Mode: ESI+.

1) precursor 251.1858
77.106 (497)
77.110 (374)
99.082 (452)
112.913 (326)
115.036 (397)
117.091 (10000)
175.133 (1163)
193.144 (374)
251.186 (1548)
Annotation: C12H27O5+; most likely C12H26O5 as [M+H]+. No structure assigned. Likely class: Organooxygen compounds. Eluted at 201 s.
Assigned peaks: 251.186 C12H27O5+ precursor | 175.133 C9H19O3+ | 117.091 C6H13O2+ | 99.082 C6H11O+
Possible structures for C12H26O5 [M+H]+ (probability): 29% CC(O)COCC(C)OC(C)COCC(C)O | 18% Tetrapropylene glycol, CC(O)COC(C)COC(C)COC(C)CO | 17% CC(O)COC(C)COCC(C)OCC(C)O | 9% 1-[2-[2-(2-hydroxypropoxy)propoxy]propoxy]propan-2-ol, CC(O)COCC(C)OCC(C)OCC(C)O | 9% 3-[3-[3-(3-hydroxypropoxy)propoxy]propoxy]propan-1-ol, OCCCOCCCOCCCOCCCO | 18% not listed

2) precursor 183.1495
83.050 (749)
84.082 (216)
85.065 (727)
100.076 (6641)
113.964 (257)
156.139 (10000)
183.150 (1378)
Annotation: Ion formula C10H19N2O+; adduct and structure open. Eluted at 240 s.
Assigned peaks: 183.150 C10H19N2O+ precursor | 156.139 C9H18NO+ | 100.076 C5H10NO+ | 85.065 C5H9O+ | 83.050 C5H7O+

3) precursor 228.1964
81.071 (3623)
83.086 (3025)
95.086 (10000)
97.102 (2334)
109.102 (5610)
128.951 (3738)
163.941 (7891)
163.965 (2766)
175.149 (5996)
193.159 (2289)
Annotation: Ion formula C13H26NO2+; adduct and structure open. Eluted at 280 s.
Assigned peaks: 193.159 C13H21O+ | 175.149 C13H19+ | 109.102 C8H13+ | 97.102 C7H13+ | 95.086 C7H11+ | 83.086 C6H11+ | 81.071 C6H9+

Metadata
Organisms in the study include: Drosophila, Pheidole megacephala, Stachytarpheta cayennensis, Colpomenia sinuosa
Mass spectrometer: Q Exactive
Run details: extract: methanol-water (7:3); method: C18 reverse phase, positive mode, Q Exactive; latitude and longitude as deposited: 21.59 N, 157.96 W
Project: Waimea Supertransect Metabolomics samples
